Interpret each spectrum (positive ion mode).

{"Title": 1, "SelectedIonMz": 682.6325, "PrecursorCharge": "1+", "MZ": [123.0866, 262.2548, 263.2338, 263.2591, 280.2598, 281.2667, 298.2684, 298.2850, 299.2688, 456.4089, 628.6063, 646.6042, 647.6223, 664.6214, 665.6246, 666.6161, 666.6444, 682.6330], "rel": [3, 42, 3, 6, 30, 4, 8, 7, 3, 4, 10, 16, 6, 100, 38, 12, 5, 42], "ann": ["", "C18H32N+", "", "", "", "", "", "", "", "", "C42H78NO2+", "", "", "C42H82NO4+", "", "", "", "precursor"]}
Call: Ion C42H84NO5+, likely [M+H]+ of C42H83NO5; structure open. Class: Sphingolipids. Estimated probability 0.96. It comes off at 6.0 min. CE 20.

{"Title": 2, "SelectedIonMz": 872.7149, "PrecursorCharge": "1+", "MZ": [245.2210, 262.2356, 262.2507, 263.2372, 263.2587, 280.2661, 298.2691, 674.6313, 675.6643, 679.4837, 692.6569, 693.5974, 693.6599, 694.6484, 710.6652, 711.6700, 712.6532, 712.6915], "rel": [7, 4, 16, 4, 3, 13, 9, 21, 6, 4, 100, 11, 49, 6, 98, 57, 4, 9], "ann": ["", "C14H32NO3+", "C18H32N+", "C18H31O+", "", "C18H34NO+", "", "C40H84NO6+", "C45H87O3+", "", "C44H86NO4+", "C43H81O6+", "", "C47H84NO2+", "C44H88NO5+", "C48H87O3+", "", "C48H90NO2+"]}
Call: Ion C50H98NO10+, likely [M+H]+ of C50H97NO10; structure open. Estimated probability 0.96. It comes off at 6.0 min. CE 20.

{"Title": 3, "SelectedIonMz": 682.6340, "PrecursorCharge": "1+", "MZ": [119.0860, 219.2033, 245.2263, 262.2509, 262.2747, 263.2384, 280.2589, 280.2762, 298.2745, 386.1780, 646.6116, 647.6136, 648.6415, 664.5449, 664.6229, 665.6270, 666.2963, 666.6219], "rel": [4, 4, 5, 32, 7, 13, 34, 7, 16, 5, 19, 8, 14, 15, 100, 59, 11, 19], "ann": ["", "", "C18H29+", "C18H32N+", "", "C18H31O+", "", "", "C18H36NO2+", "", "C42H80NO3+", "", "", "", "C42H82NO4+", "", "", ""]}
Call: Ion C42H84NO5+, likely [M+H]+ of C42H83NO5; structure open. Class: Sphingolipids. Estimated probability 0.95. It comes off at 6.0 min. CE 20.

{"Title": 4, "SelectedIonMz": 664.5873, "PrecursorCharge": "1+", "MZ": [107.0828, 109.0950, 135.1120, 147.1177, 149.1321, 160.1296, 243.2089, 261.2234, 262.2208, 317.2502, 335.2563, 336.2583, 369.3355, 370.3473, 629.5511, 630.5520, 631.5518, 632.5572], "rel": [13, 12, 6, 8, 8, 8, 6, 22, 17, 8, 60, 17, 81, 10, 100, 48, 7, 10], "ann": ["", "", "", "C11H15+", "C11H17+", "", "C18H27+", "C18H29O+", "", "C21H33O2+", "C21H35O3+", "", "C23H45O3+", "", "C41H73O4+", "", "", "C40H74NO4+"]}
Call: The ion is C41H78NO5+. Estimated probability 0.97. It comes off at 6.0 min. CE 20.

{"Title": 5, "SelectedIonMz": 872.7147, "PrecursorCharge": "1+", "MZ": [262.2547, 263.2464, 280.2621, 281.2729, 298.2760, 299.2861, 674.6331, 675.6515, 692.6542, 692.7234, 693.6613, 694.6684, 710.6539, 710.6848, 711.6611, 711.6920, 712.6446, 712.6721], "rel": [10, 6, 15, 6, 7, 4, 9, 4, 100, 7, 61, 7, 38, 45, 42, 10, 7, 11], "ann": ["C18H32N+", "", "C18H34NO+", "", "C18H36NO2+", "", "C40H84NO6+", "", "C44H86NO4+", "C46H94NO2+", "", "C44H88NO4+", "", "C48H88NO2+", "C48H87O3+", "C45H91O5+", "C43H86NO6+", ""]}
Call: Ion C50H98NO10+, likely [M+H]+ of C50H97NO10; structure open. Class: Sphingolipids. Estimated probability 0.94. It comes off at 6.0 min. CE 20.

{"Title": 6, "SelectedIonMz": 872.7147, "PrecursorCharge": "1+", "MZ": [123.1179, 245.2314, 262.2536, 280.2679, 281.2623, 298.2755, 412.4166, 454.4212, 656.6307, 674.6484, 675.6626, 692.6557, 693.6650, 694.6562, 694.6854, 710.6639, 711.6644, 712.6818], "rel": [11, 10, 6, 30, 4, 4, 4, 9, 4, 18, 6, 64, 20, 3, 5, 100, 42, 10], "ann": ["C9H15+", "", "C18H32N+", "", "", "C18H36NO2+", "", "C28H56NO3+", "", "C44H84NO3+", "C45H87O3+", "C44H86NO4+", "", "", "C48H88NO+", "C44H88NO5+", "", "C44H90NO5+"]}
Call: Ion C50H98NO10+, likely [M+H]+ of C50H97NO10; structure open. Estimated probability 0.95. It comes off at 6.0 min. CE 20.

{"Title": 7, "SelectedIonMz": 830.6846, "PrecursorCharge": "1+", "MZ": [123.1164, 127.0399, 145.0377, 145.0478, 239.2389, 240.2393, 257.2433, 345.2366, 383.2710, 383.2856, 384.2812, 384.2976, 395.3663, 397.3782, 400.2985, 401.2894, 401.3311, 402.2939], "rel": [4, 21, 4, 25, 30, 5, 7, 10, 15, 18, 4, 5, 26, 3, 5, 100, 5, 21], "ann": ["", "C6H7O3+", "", "", "C16H31O+", "", "", "", "C29H35+", "", "", "", "C29H47+", "", "C29H38N+", "C22H41O6+", "", ""]}
Call: Ion C51H92NO7+, likely [M+NH4]+ of C51H88O7; structure open. Estimated probability 0.95. It comes off at 6.1 min. CE 20.
Possible structures for C51H88O7 [M+NH4]+ (probability): CCCCCCCCCCCCCCCC(=O)OCC1OC(OC2CCC3(C)C(CC=C4C3CCC3(C)C4CCC3C(C)C=CC(CC)C(C)C)C2)C(O)C(O)C1O, p=0.30; something else, p=0.70

{"Title": 8, "SelectedIonMz": 830.6846, "PrecursorCharge": "1+", "MZ": [109.0311, 109.1023, 110.1023, 127.0402, 145.0523, 239.2378, 240.2399, 257.2538, 365.2656, 383.2729, 383.2881, 384.2801, 395.3634, 396.3723, 400.2779, 401.2904, 402.2938, 403.3118], "rel": [6, 3, 4, 18, 14, 42, 4, 4, 3, 14, 19, 5, 28, 14, 3, 100, 26, 3], "ann": ["", "", "", "C6H7O3+", "", "C16H31O+", "", "", "", "C29H35+", "", "", "C29H47+", "", "", "C22H41O6+", "", ""]}
Call: Ion C51H92NO7+, likely [M+NH4]+ of C51H88O7; structure open. Estimated probability 0.96. It comes off at 6.1 min. CE 20.
Possible structures for C51H88O7 [M+NH4]+ (probability): CCCCCCCCCCCCCCCC(=O)OCC1OC(OC2CCC3(C)C(CC=C4C3CCC3(C)C4CCC3C(C)C=CC(CC)C(C)C)C2)C(O)C(O)C1O, p=0.30; something else, p=0.70

{"Title": 9, "SelectedIonMz": 830.6850, "PrecursorCharge": "1+", "MZ": [109.0272, 109.0354, 123.1193, 127.0395, 145.0521, 230.1890, 239.2347, 297.2690, 383.2796, 384.2839, 395.3621, 395.3910, 396.3364, 401.2887, 402.2935, 411.7249, 759.5777, 797.6701], "rel": [4, 4, 4, 17, 7, 3, 28, 3, 29, 7, 21, 4, 4, 100, 18, 6, 5, 3], "ann": ["", "", "", "C6H7O3+", "", "", "C16H31O+", "", "C22H39O5+", "", "", "C26H51O2+", "", "C22H41O6+", "", "", "", ""]}
Call: Ion C51H92NO7+, likely [M+NH4]+ of C51H88O7; structure open. Estimated probability 0.96. It comes off at 6.1 min. CE 20.
Possible structures for C51H88O7 [M+NH4]+ (probability): CCCCCCCCCCCCCCCC(=O)OCC1OC(OC2CCC3(C)C(CC=C4C3CCC3(C)C4CCC3C(C)C=CC(CC)C(C)C)C2)C(O)C(O)C1O, p=0.30; something else, p=0.70

{"Title": 10, "SelectedIonMz": 830.6850, "PrecursorCharge": "1+", "MZ": [109.0281, 127.0411, 138.1331, 145.0477, 189.9930, 239.1752, 239.2410, 240.2383, 257.2492, 383.2796, 384.2904, 395.3631, 395.3817, 396.3707, 401.2888, 401.4202, 402.2893, 777.6147], "rel": [10, 29, 7, 6, 6, 8, 29, 5, 9, 36, 7, 15, 9, 10, 100, 9, 26, 5], "ann": ["C6H5O2+", "", "", "", "", "", "", "", "C16H33O2+", "C22H39O5+", "C25H38NO2+", "", "", "", "C22H41O6+", "", "", ""]}
Call: The ion is C51H92NO7+. Class: Steroids and steroid derivatives. Estimated probability 0.99. It comes off at 6.1 min. CE 20.

{"Title": 11, "SelectedIonMz": 666.6380, "PrecursorCharge": "1+", "MZ": [234.2066, 245.2358, 251.2570, 262.2504, 263.2501, 263.2686, 280.2529, 280.2655, 281.2645, 298.2762, 299.2832, 316.2857, 368.3942, 630.6219, 631.6334, 648.6268, 649.6306, 650.6451], "rel": [10, 4, 5, 41, 10, 5, 7, 21, 6, 21, 4, 10, 8, 12, 4, 100, 50, 12], "ann": ["C12H28NO3+", "", "", "C18H32N+", "", "", "", "C18H34NO+", "", "C18H36NO2+", "", "C18H38NO3+", "", "C42H80NO2+", "", "C42H82NO3+", "", ""]}
Call: The ion is C42H84NO4+. Estimated probability 1.00. It comes off at 6.1 min. CE 20.

{"Title": 12, "SelectedIonMz": 830.6839, "PrecursorCharge": "1+", "MZ": [127.0391, 145.0488, 159.1148, 201.1786, 239.2347, 239.2437, 240.2362, 383.2766, 384.2743, 384.2980, 395.3548, 395.3701, 396.3116, 396.3681, 401.2903, 402.2887, 402.3078, 403.3021], "rel": [23, 13, 6, 6, 41, 19, 7, 26, 6, 9, 9, 25, 8, 11, 100, 22, 15, 11], "ann": ["C6H7O3+", "C6H9O4+", "", "", "C16H31O+", "", "", "", "C21H38NO5+", "", "", "C29H47+", "C23H42NO4+", "", "C22H41O6+", "C21H40NO6+", "", ""]}
Call: The ion is C51H92NO7+. Estimated probability 0.99. It comes off at 6.1 min. CE 20.

{"Title": 13, "SelectedIonMz": 856.7022, "PrecursorCharge": "1+", "MZ": [129.0484, 135.1164, 147.1195, 163.1486, 243.2142, 275.2468, 293.2462, 315.2418, 321.2326, 353.2471, 371.2606, 389.2683, 390.2715, 397.3820, 398.3878, 407.2805, 408.2837, 425.2896], "rel": [17, 17, 16, 20, 18, 44, 16, 17, 18, 16, 83, 100, 19, 88, 39, 96, 29, 49], "ann": ["", "C10H15+", "", "C12H19+", "", "", "C19H33O2+", "", "", "C24H33O2+", "", "C24H37O4+", "", "C29H49+", "", "C24H39O5+", "", "C24H41O6+"]}
Call: The ion is C53H94NO7+. Class: Steroids and steroid derivatives. Estimated probability 0.98. It comes off at 6.2 min. CE 20.

{"Title": 14, "SelectedIonMz": 666.6381, "PrecursorCharge": "1+", "MZ": [109.1017, 262.2530, 263.2306, 263.2495, 280.2637, 281.2608, 298.2700, 299.2752, 316.2853, 368.3864, 369.3903, 630.6252, 631.6198, 648.6289, 649.6322, 650.6147, 650.6385, 666.6367], "rel": [3, 35, 8, 9, 37, 9, 26, 6, 11, 15, 4, 12, 8, 100, 49, 3, 7, 54], "ann": ["", "C18H32N+", "", "", "C18H34NO+", "", "", "", "C18H38NO3+", "C24H50NO+", "", "", "", "C42H82NO3+", "", "", "", "precursor"]}
Call: The ion is C42H84NO4+. Estimated probability 1.00. It comes off at 6.2 min. CE 20.

{"Title": 15, "SelectedIonMz": 856.7006, "PrecursorCharge": "1+", "MZ": [109.0936, 161.1344, 257.2236, 305.2534, 321.2410, 353.2417, 371.2576, 372.2615, 389.2688, 389.2888, 390.2312, 390.2692, 397.3842, 398.3862, 407.2783, 408.2831, 425.2923, 822.6287], "rel": [9, 13, 14, 13, 10, 12, 36, 11, 62, 18, 14, 12, 100, 17, 65, 11, 30, 10], "ann": ["", "", "", "", "C20H33O3+", "", "C24H35O3+", "", "C24H37O4+", "C21H41O6+", "C22H32NO5+", "", "C29H49+", "", "C24H39O5+", "", "", ""]}
Call: The ion is C53H94NO7+. Estimated probability 0.98. It comes off at 6.2 min. CE 20.

{"Title": 16, "SelectedIonMz": 666.6381, "PrecursorCharge": "1+", "MZ": [133.1020, 262.2549, 263.2512, 268.2592, 280.2501, 280.2654, 281.2563, 298.2686, 298.2840, 316.2814, 316.2939, 368.3933, 630.6138, 648.6295, 649.6335, 649.6625, 650.6342, 666.6415], "rel": [4, 22, 5, 4, 10, 20, 5, 25, 14, 5, 5, 11, 14, 100, 38, 13, 8, 44], "ann": ["C10H13+", "C18H32N+", "", "", "", "C18H34NO+", "", "", "", "C18H38NO3+", "", "", "C42H80NO2+", "C42H82NO3+", "", "", "", "precursor"]}
Call: The ion is C42H84NO4+. Estimated probability 1.00. It comes off at 6.2 min. CE 20.

{"Title": 17, "SelectedIonMz": 856.7006, "PrecursorCharge": "1+", "MZ": [109.0984, 149.1358, 151.1136, 175.1461, 217.1868, 305.2516, 353.2469, 361.2532, 371.2581, 389.2684, 390.2750, 397.3841, 398.3877, 407.2708, 407.2890, 408.2893, 425.2776, 425.2910], "rel": [17, 11, 14, 13, 11, 18, 14, 23, 36, 47, 15, 100, 38, 51, 46, 13, 12, 29], "ann": ["", "", "", "", "", "", "C24H33O2+", "C26H33O+", "C24H35O3+", "C24H37O4+", "", "C29H49+", "", "C31H35+", "", "", "", "C24H41O6+"]}
Call: The ion is C53H94NO7+. Estimated probability 0.98. It comes off at 6.2 min. CE 20.

{"Title": 18, "SelectedIonMz": 666.6390, "PrecursorCharge": "1+", "MZ": [109.1047, 152.1458, 236.2253, 262.2508, 263.2415, 263.2546, 280.2582, 298.2761, 316.2871, 368.3873, 630.6184, 631.6250, 632.5804, 648.6291, 649.6317, 649.6531, 650.6274, 666.6412], "rel": [5, 12, 4, 27, 4, 9, 19, 22, 5, 12, 17, 5, 4, 100, 36, 15, 7, 52], "ann": ["", "", "", "C18H32N+", "", "", "", "C18H36NO2+", "C18H38NO3+", "C24H50NO+", "C42H80NO2+", "", "", "C42H82NO3+", "", "", "", "precursor"]}
Call: The ion is C42H84NO4+. Estimated probability 1.00. It comes off at 6.2 min. CE 20.

{"Title": 19, "SelectedIonMz": 830.6854, "PrecursorCharge": "1+", "MZ": [108.0512, 109.0310, 127.0402, 137.1214, 140.1414, 145.0522, 239.2383, 240.2405, 257.2207, 257.2551, 297.2569, 383.2647, 383.2825, 384.2906, 395.3659, 396.3733, 401.2880, 402.2917], "rel": [4, 5, 17, 6, 5, 10, 32, 6, 3, 3, 4, 11, 21, 5, 17, 3, 100, 30], "ann": ["", "", "C6H7O3+", "", "", "", "C16H31O+", "", "", "", "C22H33+", "", "", "C25H38NO2+", "C29H47+", "", "", ""]}
Call: The ion is C51H92NO7+. Estimated probability 0.99. It comes off at 6.2 min. CE 20.

{"Title": 20, "SelectedIonMz": 830.6854, "PrecursorCharge": "1+", "MZ": [109.0295, 109.1001, 123.1177, 127.0399, 128.0423, 145.0507, 239.2384, 240.2413, 255.2079, 257.2498, 311.2779, 383.2802, 384.2843, 395.3680, 395.3844, 396.3707, 401.2897, 402.2949], "rel": [7, 3, 3, 30, 3, 7, 30, 5, 6, 8, 3, 30, 7, 16, 7, 8, 100, 22], "ann": ["C6H5O2+", "", "", "C6H7O3+", "", "C6H9O4+", "C16H31O+", "", "", "C16H33O2+", "", "C22H39O5+", "", "C29H47+", "C26H51O2+", "", "C22H41O6+", ""]}
Call: Ion C51H92NO7+, likely [M+NH4]+ of C51H88O7; structure open. Estimated probability 0.98. It comes off at 6.2 min. CE 20.
Possible structures for C51H88O7 [M+NH4]+ (probability): CCCCCCCCCCCCCCCC(=O)OCC1OC(OC2CCC3(C)C(CC=C4C3CCC3(C)C4CCC3C(C)C=CC(CC)C(C)C)C2)C(O)C(O)C1O, p=0.30; something else, p=0.70

{"Title": 21, "SelectedIonMz": 830.6848, "PrecursorCharge": "1+", "MZ": [109.0301, 109.1035, 123.1180, 127.0407, 145.0482, 145.0554, 239.2383, 240.2459, 255.2112, 257.2437, 365.2677, 383.2798, 384.2800, 395.3694, 396.3698, 401.2891, 402.2935, 403.2962], "rel": [5, 4, 3, 20, 5, 4, 32, 5, 4, 6, 5, 28, 5, 15, 6, 100, 23, 4], "ann": ["", "", "", "", "C6H9O4+", "", "C16H31O+", "", "C19H27+", "", "C22H37O4+", "C22H39O5+", "", "C29H47+", "", "C22H41O6+", "", ""]}
Call: Ion C51H92NO7+, likely [M+NH4]+ of C51H88O7; structure open. Class: Steroids and steroid derivatives. Estimated probability 0.99. It comes off at 6.3 min. CE 20.
Possible structures for C51H88O7 [M+NH4]+ (probability): CCCCCCCCCCCCCCCC(=O)OCC1OC(OC2CCC3(C)C(CC=C4C3CCC3(C)C4CCC3C(C)C=CC(CC)C(C)C)C2)C(O)C(O)C1O, p=0.30; something else, p=0.70

{"Title": 22, "SelectedIonMz": 830.6849, "PrecursorCharge": "1+", "MZ": [109.0305, 109.1036, 123.1187, 127.0412, 145.0509, 239.2367, 240.2435, 255.2120, 257.2490, 383.2794, 384.2807, 395.3683, 396.3533, 396.3755, 401.2908, 402.2922, 403.2950, 795.6553], "rel": [6, 3, 2, 22, 9, 34, 6, 3, 7, 29, 6, 16, 3, 4, 100, 23, 2, 3], "ann": ["", "", "", "", "C6H9O4+", "C16H31O+", "", "", "C16H33O2+", "C22H39O5+", "", "C29H47+", "", "", "C22H41O6+", "", "", ""]}
Call: The ion is C51H92NO7+. Class: Steroids and steroid derivatives. Estimated probability 0.99. It comes off at 6.3 min. CE 20.

{"Title": 23, "SelectedIonMz": 830.6849, "PrecursorCharge": "1+", "MZ": [109.0294, 123.1180, 127.0407, 127.0473, 145.0504, 239.2377, 240.2435, 255.2126, 257.2419, 257.2560, 383.2774, 384.2827, 395.3665, 396.3627, 401.2886, 402.2912, 403.3025, 795.6454], "rel": [6, 4, 21, 6, 12, 37, 5, 3, 6, 3, 31, 7, 20, 4, 100, 29, 2, 3], "ann": ["C6H5O2+", "", "", "", "C6H9O4+", "C16H31O+", "", "", "", "", "C22H39O5+", "", "C29H47+", "", "C22H41O6+", "", "", ""]}
Call: The ion is C51H92NO7+. Estimated probability 0.99. It comes off at 6.3 min. CE 20.

{"Title": 24, "SelectedIonMz": 830.6851, "PrecursorCharge": "1+", "MZ": [109.0267, 109.0325, 123.1174, 127.0411, 145.0516, 239.2372, 240.2392, 255.2142, 257.2473, 383.2787, 384.2847, 395.3666, 396.3732, 401.2457, 401.2896, 402.2927, 402.3124, 403.3041], "rel": [5, 3, 3, 27, 8, 38, 7, 6, 8, 32, 8, 21, 6, 3, 100, 23, 5, 5], "ann": ["", "", "", "", "", "C16H31O+", "", "", "C16H33O2+", "C22H39O5+", "", "C29H47+", "", "", "C22H41O6+", "", "", "C22H43O6+"]}
Call: The ion is C51H92NO7+. Estimated probability 0.99. It comes off at 6.3 min. CE 20.

{"Title": 25, "SelectedIonMz": 830.6851, "PrecursorCharge": "1+", "MZ": [109.0300, 123.1178, 127.0403, 145.0518, 183.1796, 239.2377, 240.2380, 255.2112, 257.2409, 365.2563, 383.2794, 384.2706, 384.2891, 395.3709, 396.3853, 401.2913, 402.2772, 402.2971], "rel": [7, 3, 21, 9, 3, 28, 3, 6, 6, 3, 34, 8, 4, 20, 3, 100, 9, 21], "ann": ["C6H5O2+", "", "C6H7O3+", "", "", "C16H31O+", "", "C19H27+", "", "", "C22H39O5+", "", "", "C29H47+", "", "C22H41O6+", "C28H36NO+", ""]}
Call: Ion C51H92NO7+, likely [M+NH4]+ of C51H88O7; structure open. Estimated probability 0.98. It comes off at 6.3 min. CE 20.
Possible structures for C51H88O7 [M+NH4]+ (probability): CCCCCCCCCCCCCCCC(=O)OCC1OC(OC2CCC3(C)C(CC=C4C3CCC3(C)C4CCC3C(C)C=CC(CC)C(C)C)C2)C(O)C(O)C1O, p=0.30; something else, p=0.70

{"Title": 26, "SelectedIonMz": 830.6835, "PrecursorCharge": "1+", "MZ": [109.0298, 109.1035, 127.0270, 127.0408, 145.0520, 239.2359, 240.2438, 257.2457, 365.2551, 383.2794, 384.2781, 395.3647, 396.3781, 397.3824, 401.2883, 402.2917, 403.2705, 797.6570], "rel": [4, 5, 4, 18, 8, 37, 3, 8, 3, 29, 7, 15, 4, 6, 100, 19, 4, 3], "ann": ["C6H5O2+", "", "", "", "", "C16H31O+", "", "C16H33O2+", "", "C22H39O5+", "C21H38NO5+", "C29H47+", "", "C29H49+", "C22H41O6+", "", "", ""]}
Call: Ion C51H92NO7+, likely [M+NH4]+ of C51H88O7; structure open. Estimated probability 0.98. It comes off at 6.3 min. CE 20.
Possible structures for C51H88O7 [M+NH4]+ (probability): CCCCCCCCCCCCCCCC(=O)OCC1OC(OC2CCC3(C)C(CC=C4C3CCC3(C)C4CCC3C(C)C=CC(CC)C(C)C)C2)C(O)C(O)C1O, p=0.30; something else, p=0.70

{"Title": 27, "SelectedIonMz": 832.6953, "PrecursorCharge": "1+", "MZ": [109.0299, 127.0412, 128.0468, 137.1322, 145.0493, 145.0551, 221.2311, 239.2393, 240.2383, 257.2443, 383.2800, 384.2776, 397.3857, 398.3774, 401.2908, 402.2826, 402.2982, 403.2956], "rel": [8, 23, 4, 5, 9, 4, 4, 28, 9, 8, 35, 6, 17, 9, 100, 13, 28, 4], "ann": ["C6H5O2+", "", "", "C10H17+", "C6H9O4+", "", "", "C16H31O+", "", "", "C22H39O5+", "C21H38NO5+", "C29H49+", "C28H48N+", "C22H41O6+", "", "C25H40NO3+", "C29H39O+"]}
Call: The ion is C51H94NO7+. Estimated probability 0.97. It comes off at 6.3 min. CE 20.

{"Title": 28, "SelectedIonMz": 830.6835, "PrecursorCharge": "1+", "MZ": [109.0298, 127.0421, 145.0428, 145.0531, 239.2367, 240.2426, 257.2456, 365.2632, 383.2777, 384.2815, 387.8283, 395.3527, 395.3756, 397.3845, 398.3879, 401.2195, 401.2896, 402.2900], "rel": [4, 25, 2, 7, 28, 5, 8, 2, 29, 4, 4, 4, 6, 18, 4, 4, 100, 19], "ann": ["C6H5O2+", "", "", "", "C16H31O+", "", "C16H33O2+", "", "C22H39O5+", "", "", "", "", "C29H49+", "", "", "C22H41O6+", ""]}
Call: The ion is C51H92NO7+. Estimated probability 0.99. It comes off at 6.3 min. CE 20.

{"Title": 29, "SelectedIonMz": 832.6953, "PrecursorCharge": "1+", "MZ": [109.0279, 109.1022, 127.0405, 137.1340, 145.0532, 239.2395, 240.2436, 257.2492, 329.3185, 383.2736, 383.2905, 384.2748, 384.2931, 397.3839, 398.3821, 401.2909, 402.2943, 403.2956], "rel": [5, 3, 21, 5, 8, 31, 6, 9, 5, 17, 12, 5, 5, 27, 7, 100, 25, 4], "ann": ["C6H5O2+", "", "C6H7O3+", "C10H17+", "", "", "", "C16H33O2+", "C24H41+", "C29H35+", "", "", "", "C29H49+", "C28H48N+", "C22H41O6+", "", ""]}
Call: Ion C51H94NO7+, likely [M+NH4]+ of C51H90O7; structure open. Class: Steroids and steroid derivatives. Estimated probability 0.95. It comes off at 6.3 min. CE 20.
Possible structures for C51H90O7 [M+NH4]+ (probability): CCC(CCC(C)C1CCC2C3CC=C4CC(OC5OC(COC(=O)CCCCCCCCCCCCC(C)C)C(O)C(O)C5O)CCC4(C)C3CCC12C)C(C)C, p=0.06; CCCCCCCCCCCCCCCC(=O)OC1C(OC2CCC3(C)C(=CCC4C3CCC3(C)C(C(C)CCC(CC)C(C)C)CCC43)C2)OC(CO)C(O)C1O, p=0.05; CCCCCCCCCCCCCCCC(=O)OC1C(CO)OC(OC2CCC3(C)C(=CCC4C3CCC3(C)C(C(C)CCC(CC)C(C)C)CCC43)C2)C(O)C1O, p=0.04; CCCCCCCCCCCCCCCC(=O)OCC1OC(OC2C=C3CCC4C(CCC5(C)C(C(C)CCC(CC)C(C)C)CCC45)C3(C)CC2)C(O)C(O)C1O (in silico), p=0.03; something else, p=0.82

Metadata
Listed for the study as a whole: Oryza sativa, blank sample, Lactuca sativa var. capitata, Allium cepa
MS platform: Waters Xevo G2 Q-Tof
Run details: tissue: fruit storage parenchyma(fruit flesh); organism: Cucurbita pepo var. melopepo
Title: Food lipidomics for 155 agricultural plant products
